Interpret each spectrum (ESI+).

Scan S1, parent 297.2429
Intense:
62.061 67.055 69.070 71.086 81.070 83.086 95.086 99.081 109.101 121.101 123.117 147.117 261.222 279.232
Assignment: The ion is C18H33O3+. Eluted at 5.8 min.
Peaks:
279.232 = C18H31O2+
261.222 = C18H29O+
147.117 = C11H15+
123.117 = C9H15+
121.101 = C9H13+
109.101 = C8H13+
99.081 = C6H11O+
95.086 = C7H11+
83.086 = C6H11+
81.070 = C6H9+
71.086 = C5H11+
69.070 = C5H9+
67.055 = C5H7+

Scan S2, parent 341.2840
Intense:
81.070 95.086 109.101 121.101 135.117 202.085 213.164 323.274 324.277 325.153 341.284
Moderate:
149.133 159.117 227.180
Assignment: The ion is C24H37O+. Class: Steroids and steroid derivatives. Eluted at 5.7 min.
Candidates, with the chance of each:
CC(CCC=O)C1CCC2C3CCC4CC(O)CCC4(C)C3=CCC12C as [M+H-H2O]+ (0.04)
CC(=O)CCCC1CCC2C3CC=C4CC(O)CCC4(C)C3CCC12C as [M+H-H2O]+ (0.03)
Lithocholic acid, CC(CCC(=O)O)C1CCC2C3CCC4CC(O)CCC4(C)C3CCC12C as [M+H-2H2O]+ (0.03)
none of these (0.90)
Peaks:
341.284 = C24H37O+ precursor
323.274 = C24H35+
227.180 = C17H23+
213.164 = C16H21+
159.117 = C12H15+
149.133 = C11H17+
135.117 = C10H15+
121.101 = C9H13+
109.101 = C8H13+
95.086 = C7H11+
81.070 = C6H9+

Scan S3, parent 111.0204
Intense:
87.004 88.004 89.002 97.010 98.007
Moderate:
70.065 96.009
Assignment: Unknown. Eluted at 6.0 min.

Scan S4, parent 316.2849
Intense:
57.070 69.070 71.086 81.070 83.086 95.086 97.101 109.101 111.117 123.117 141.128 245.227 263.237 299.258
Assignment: Level 3: related to the [M+NH4]+ ion of Neodihydroprotolichesterinic acid, CC1C(=O)OC(CCCCCCCCCC(C)(C)C)C1C(=O)O, with -CO (-27.9949 Da). Ion C18H38NO3+, neutral C18H34O3. The scaffold is a hypothesis. Eluted at 6.1 min.
Peaks:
299.258 = C18H35O3+
263.237 = C18H31O+
245.227 = C18H29+
123.117 = C9H15+
111.117 = C8H15+
109.101 = C8H13+
97.101 = C7H13+
95.086 = C7H11+
83.086 = C6H11+
81.070 = C6H9+
71.086 = C5H11+
69.070 = C5H9+
57.070 = C4H9+

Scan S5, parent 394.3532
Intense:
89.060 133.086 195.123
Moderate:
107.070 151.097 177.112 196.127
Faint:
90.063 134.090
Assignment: Likely formula C21H44O5 ([M+NH4]+, ion C21H48NO5+). Class: Organooxygen compounds. Eluted at 6.3 min.
Candidates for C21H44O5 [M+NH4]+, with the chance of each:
2-[2-[2-(2-tridecoxyethoxy)ethoxy]ethoxy]ethanol, CCCCCCCCCCCCCOCCOCCOCCOCCO (0.13)
2-[2-[2-(2-tridecan-7-yloxyethoxy)ethoxy]ethoxy]ethanol, CCCCCCC(CCCCCC)OCCOCCOCCOCCO (0.06)
CCCCCCCCCCCC(C)OCCOCCOCCOCCO (in silico) (0.04)
none of these (0.77)
Peaks:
195.123 = C8H19O5+
151.097 = C6H15O4+
107.070 = C4H11O3+

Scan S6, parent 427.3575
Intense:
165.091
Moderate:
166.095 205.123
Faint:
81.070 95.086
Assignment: The ion is C29H47O2+. Class: Prenol lipids. Eluted at 6.0 min.
Peaks:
205.123 = C13H17O2+
165.091 = C10H13O2+
95.086 = C7H11+
81.070 = C6H9+

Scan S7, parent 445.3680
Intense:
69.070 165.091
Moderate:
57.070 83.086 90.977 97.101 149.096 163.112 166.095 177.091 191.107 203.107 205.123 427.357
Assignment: The ion is C29H49O3+. Class: Prenol lipids. Eluted at 6.8 min.
Peaks:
427.357 = C29H47O2+
205.123 = C13H17O2+
203.107 = C13H15O2+
191.107 = C12H15O2+
177.091 = C11H13O2+
165.091 = C10H13O2+
163.112 = C11H15O+
149.096 = C10H13O+
97.101 = C7H13+
83.086 = C6H11+
69.070 = C5H9+
57.070 = C4H9+

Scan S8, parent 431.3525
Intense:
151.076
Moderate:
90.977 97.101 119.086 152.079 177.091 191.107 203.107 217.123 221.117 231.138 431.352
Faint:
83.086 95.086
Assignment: The ion is C28H47O3+. Class: Prenol lipids. Eluted at 6.1 min.
Peaks:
431.352 = C28H47O3+ precursor
231.138 = C15H19O2+
221.117 = C13H17O3+
217.123 = C14H17O2+
203.107 = C13H15O2+
191.107 = C12H15O2+
177.091 = C11H13O2+
151.076 = C9H11O2+
119.086 = C9H11+
97.101 = C7H13+
95.086 = C7H11+
83.086 = C6H11+

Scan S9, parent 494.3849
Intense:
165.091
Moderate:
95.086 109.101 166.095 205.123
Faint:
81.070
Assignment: Likely formula C29H48O5 ([M+NH4]+, ion C29H52NO5+). Class: Prenol lipids. Eluted at 5.8 min.
Candidates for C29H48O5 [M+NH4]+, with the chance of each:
Cc1c(C)c2c(c(C)c1O)CCC(C)(CCCC(C)CCCC(C)(O)CCCC(C)C(=O)O)O2 (in silico) (0.16)
none of these (0.84)
Peaks:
205.123 = C13H17O2+
165.091 = C10H13O2+
109.101 = C8H13+
95.086 = C7H11+
81.070 = C6H9+

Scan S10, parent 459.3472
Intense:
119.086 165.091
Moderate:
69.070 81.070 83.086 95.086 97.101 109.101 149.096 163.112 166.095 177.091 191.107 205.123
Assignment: The ion is C29H47O4+. Class: Prenol lipids. Eluted at 6.6 min.
Peaks:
205.123 = C13H17O2+
191.107 = C12H15O2+
177.091 = C11H13O2+
165.091 = C10H13O2+
163.112 = C11H15O+
149.096 = C10H13O+
119.086 = C9H11+
109.101 = C8H13+
97.101 = C7H13+
95.086 = C7H11+
83.086 = C6H11+
81.070 = C6H9+
69.070 = C5H9+

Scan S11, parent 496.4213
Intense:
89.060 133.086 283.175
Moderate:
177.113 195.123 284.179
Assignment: Likely formula C26H54O7 ([M+NH4]+, ion C26H58NO7+). Class: Organooxygen compounds. Eluted at 6.6 min.
Candidates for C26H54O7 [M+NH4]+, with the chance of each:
3,6,9,12,15,18-Hexaoxadotriacontan-1-ol, CCCCCCCCCCCCCCOCCOCCOCCOCCOCCOCCO (0.30)
CCCCCCCCCCCCC(C)OCCOCCOCCOCCOCCOCCO (in silico) (0.07)
none of these (0.63)
Peaks:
283.175 = C12H27O7+
195.123 = C8H19O5+

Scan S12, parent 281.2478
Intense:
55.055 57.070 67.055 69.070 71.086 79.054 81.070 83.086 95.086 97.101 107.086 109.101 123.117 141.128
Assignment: The ion is C18H33O2+. Eluted at 6.1 min.
Peaks:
141.128 = C9H17O+
123.117 = C9H15+
109.101 = C8H13+
107.086 = C8H11+
97.101 = C7H13+
95.086 = C7H11+
83.086 = C6H11+
81.070 = C6H9+
79.054 = C6H7+
71.086 = C5H11+
69.070 = C5H9+
67.055 = C5H7+
57.070 = C4H9+
55.055 = C4H7+

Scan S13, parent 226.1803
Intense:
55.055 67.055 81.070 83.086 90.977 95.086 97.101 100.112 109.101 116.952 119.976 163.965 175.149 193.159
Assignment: Ion formula probably C13H24NO2+. Eluted at 6.6 min.
Peaks:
109.101 = C8H13+
100.112 = C6H14N+
97.101 = C7H13+
95.086 = C7H11+
83.086 = C6H11+
81.070 = C6H9+
67.055 = C5H7+
55.055 = C4H7+

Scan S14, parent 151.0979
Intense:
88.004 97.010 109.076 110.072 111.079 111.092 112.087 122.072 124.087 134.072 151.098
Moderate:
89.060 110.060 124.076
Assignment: The ion is C7H11N4+. Eluted at 7.0 min.
Peaks:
151.098 = C7H11N4+ precursor
134.072 = C7H8N3+
124.087 = C6H10N3+
122.072 = C6H8N3+
112.087 = C5H10N3+
111.092 = C6H11N2+
110.072 = C5H8N3+
109.076 = C6H9N2+

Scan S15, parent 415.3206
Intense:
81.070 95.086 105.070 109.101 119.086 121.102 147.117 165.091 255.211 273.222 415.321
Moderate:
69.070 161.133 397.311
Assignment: The ion is C27H43O3+. Eluted at 5.8 min.
Peaks:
415.321 = C27H43O3+ precursor
397.311 = C27H41O2+
273.222 = C19H29O+
255.211 = C19H27+
165.091 = C10H13O2+
161.133 = C12H17+
147.117 = C11H15+
121.102 = C9H13+
119.086 = C9H11+
109.101 = C8H13+
105.070 = C8H9+
95.086 = C7H11+
81.070 = C6H9+
69.070 = C5H9+

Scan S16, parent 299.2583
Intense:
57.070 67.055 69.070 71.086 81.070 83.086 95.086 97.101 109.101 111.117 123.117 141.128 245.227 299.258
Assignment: The ion is C18H35O3+. Class: Fatty Acyls. Eluted at 6.1 min.
Peaks:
299.258 = C18H35O3+ precursor
245.227 = C18H29+
141.128 = C9H17O+
123.117 = C9H15+
111.117 = C8H15+
109.101 = C8H13+
97.101 = C7H13+
95.086 = C7H11+
83.086 = C6H11+
81.070 = C6H9+
71.086 = C5H11+
69.070 = C5H9+
67.055 = C5H7+
57.070 = C4H9+

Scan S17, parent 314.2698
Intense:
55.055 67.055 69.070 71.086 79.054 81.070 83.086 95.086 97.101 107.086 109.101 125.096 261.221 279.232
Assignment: The ion is C18H36NO3+. Eluted at 5.8 min.
Peaks:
279.232 = C18H31O2+
261.221 = C18H29O+
125.096 = C8H13O+
109.101 = C8H13+
107.086 = C8H11+
97.101 = C7H13+
95.086 = C7H11+
83.086 = C6H11+
81.070 = C6H9+
79.054 = C6H7+
71.086 = C5H11+
69.070 = C5H9+
67.055 = C5H7+
55.055 = C4H7+

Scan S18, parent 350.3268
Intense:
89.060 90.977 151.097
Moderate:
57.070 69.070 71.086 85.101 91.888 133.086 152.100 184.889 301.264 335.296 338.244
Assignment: Likely formula C19H40O4 ([M+NH4]+, ion C19H44NO4+). Class: Organooxygen compounds. Eluted at 6.5 min.
Candidates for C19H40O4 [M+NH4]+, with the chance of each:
2-[2-(2-tridecoxyethoxy)ethoxy]ethanol, CCCCCCCCCCCCCOCCOCCOCCO (0.50)
2-[2-(2-tridecan-2-yloxyethoxy)ethoxy]ethanol, CCCCCCCCCCCC(C)OCCOCCOCCO (0.09)
none of these (0.41)
Peaks:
151.097 = C6H15O4+
85.101 = C6H13+
71.086 = C5H11+
69.070 = C5H9+
57.070 = C4H9+

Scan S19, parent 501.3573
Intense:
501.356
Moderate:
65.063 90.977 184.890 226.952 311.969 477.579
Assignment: No confident match or formula. Eluted at 6.5 min.

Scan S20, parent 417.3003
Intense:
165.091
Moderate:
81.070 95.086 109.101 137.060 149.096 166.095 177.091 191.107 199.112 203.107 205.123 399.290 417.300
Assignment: The ion is C26H41O4+. Class: Prenol lipids. Eluted at 5.9 min.
Peaks:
417.300 = C26H41O4+ precursor
399.290 = C26H39O3+
205.123 = C13H17O2+
203.107 = C13H15O2+
199.112 = C14H15O+
191.107 = C12H15O2+
177.091 = C11H13O2+
165.091 = C10H13O2+
149.096 = C10H13O+
137.060 = C8H9O2+
109.101 = C8H13+
95.086 = C7H11+
81.070 = C6H9+

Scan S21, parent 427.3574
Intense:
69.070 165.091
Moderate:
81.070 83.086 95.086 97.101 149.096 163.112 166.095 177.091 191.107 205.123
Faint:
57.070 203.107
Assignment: The ion is C29H47O2+. Class: Prenol lipids. Eluted at 6.8 min.
Peaks:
205.123 = C13H17O2+
203.107 = C13H15O2+
191.107 = C12H15O2+
177.091 = C11H13O2+
165.091 = C10H13O2+
163.112 = C11H15O+
149.096 = C10H13O+
97.101 = C7H13+
95.086 = C7H11+
83.086 = C6H11+
81.070 = C6H9+
69.070 = C5H9+
57.070 = C4H9+

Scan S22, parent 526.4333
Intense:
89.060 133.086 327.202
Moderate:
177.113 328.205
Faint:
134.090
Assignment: Likely formula C27H56O8 ([M+NH4]+, ion C27H60NO8+). Class: Organooxygen compounds. Eluted at 6.2 min.
Candidates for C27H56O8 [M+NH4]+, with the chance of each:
CCCCCCCCCCCCCOCCOCCOCCOCCOCCOCCOCCO (0.19)
CCCCCCCCCCCC(C)OCCOCCOCCOCCOCCOCCOCCO (in silico) (0.10)
none of these (0.71)
Peaks:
327.202 = C14H31O8+

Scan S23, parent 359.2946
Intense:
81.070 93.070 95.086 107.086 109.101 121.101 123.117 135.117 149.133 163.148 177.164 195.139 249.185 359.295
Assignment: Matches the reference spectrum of Lithocholic acid. Formula C24H40O3, ion [M+H-H2O]+, structure CC(CCC(=O)O)C1CCC2C3CCC4CC(O)CCC4(C)C3CCC12C. Belongs to Lipids and lipid-like molecules / Steroids and steroid derivatives. Eluted at 5.8 min.
Peaks:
359.295 = C24H39O2+ precursor
249.185 = C16H25O2+
195.139 = C12H19O2+
177.164 = C13H21+
163.148 = C12H19+
149.133 = C11H17+
135.117 = C10H15+
123.117 = C9H15+
121.101 = C9H13+
109.101 = C8H13+
107.086 = C8H11+
95.086 = C7H11+
93.070 = C7H9+
81.070 = C6H9+

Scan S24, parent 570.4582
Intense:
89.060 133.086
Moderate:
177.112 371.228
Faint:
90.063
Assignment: Likely formula C29H60O9 ([M+NH4]+, ion C29H64NO9+). Class: Organooxygen compounds. Eluted at 6.2 min.
Candidates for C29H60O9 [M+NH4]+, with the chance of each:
CCCCCCCCCCCC(C)OCCOCCOCCOCCOCCOCCOCCOCCO (0.26)
CCCCCCCCCCCCCOCCOCCOCCOCCOCCOCCOCCOCCO (0.14)
CCCCCCCCCCC(CC)OCCOCCOCCOCCOCCOCCOCCOCCO (in silico) (0.04)
CCCCCCC(CCCCCC)OCCOCCOCCOCCOCCOCCOCCOCCO (in silico) (0.03)
none of these (0.53)
Peaks:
371.228 = C16H35O9+
177.112 = C8H17O4+
133.086 = C6H13O3+
89.060 = C4H9O2+

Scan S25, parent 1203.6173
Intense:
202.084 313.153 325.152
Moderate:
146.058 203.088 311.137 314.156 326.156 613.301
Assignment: No annotation. Eluted at 5.8 min.

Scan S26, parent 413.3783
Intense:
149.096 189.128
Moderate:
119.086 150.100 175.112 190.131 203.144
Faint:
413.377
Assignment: The ion is C29H49O+. Class: Prenol lipids. Eluted at 6.5 min.
Peaks:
413.377 = C29H49O+ precursor
203.144 = C14H19O+
189.128 = C13H17O+
175.112 = C12H15O+
149.096 = C10H13O+
119.086 = C9H11+

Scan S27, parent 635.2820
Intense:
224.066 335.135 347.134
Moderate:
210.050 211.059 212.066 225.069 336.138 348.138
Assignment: Not annotated. Eluted at 5.9 min.

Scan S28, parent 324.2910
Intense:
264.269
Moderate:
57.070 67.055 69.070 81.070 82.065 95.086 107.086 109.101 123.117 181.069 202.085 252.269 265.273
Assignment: The ion is C20H38NO2+. Class: Sphingolipids. Eluted at 5.8 min.
Peaks:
264.269 = C18H34N+
252.269 = C17H34N+
123.117 = C9H15+
109.101 = C8H13+
107.086 = C8H11+
95.086 = C7H11+
82.065 = C5H8N+
81.070 = C6H9+
69.070 = C5H9+
67.055 = C5H7+
57.070 = C4H9+

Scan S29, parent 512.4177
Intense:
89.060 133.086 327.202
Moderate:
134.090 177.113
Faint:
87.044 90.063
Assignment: Likely formula C26H54O8 ([M+NH4]+, ion C26H58NO8+). Class: Organooxygen compounds. Eluted at 5.9 min.
Candidates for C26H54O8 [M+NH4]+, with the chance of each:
Dodecylheptaglycol, CCCCCCCCCCCCOCCOCCOCCOCCOCCOCCOCCO (0.30)
CCCCCCCCCCC(C)OCCOCCOCCOCCOCCOCCOCCO (in silico) (0.05)
none of these (0.65)
Peaks:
327.202 = C14H31O8+
177.113 = C8H17O4+
133.086 = C6H13O3+
89.060 = C4H9O2+
87.044 = C4H7O2+

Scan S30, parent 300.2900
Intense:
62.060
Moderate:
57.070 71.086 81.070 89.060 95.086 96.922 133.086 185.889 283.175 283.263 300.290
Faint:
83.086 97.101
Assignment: Fragments are those of a N-acylethanolamine. Mass fits NAE 16:0, C18H37NO2, as [M+H]+. Branching and the place of the chain on the backbone are not determined. Eluted at 6.2 min.
Peaks:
300.290 = C18H38NO2+ precursor
97.101 = C7H13+
95.086 = C7H11+
83.086 = C6H11+
81.070 = C6H9+
71.086 = C5H11+
62.060 = C2H8NO+
57.070 = C4H9+

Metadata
Source: Homo sapiens
Instrument: Q Exactive
Study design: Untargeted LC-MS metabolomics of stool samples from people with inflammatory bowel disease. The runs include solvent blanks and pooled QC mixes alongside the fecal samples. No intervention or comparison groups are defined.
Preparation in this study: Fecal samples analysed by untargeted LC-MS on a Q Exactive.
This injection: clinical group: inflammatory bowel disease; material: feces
Study: IBD Stool Samples Metabolomics
MassIVE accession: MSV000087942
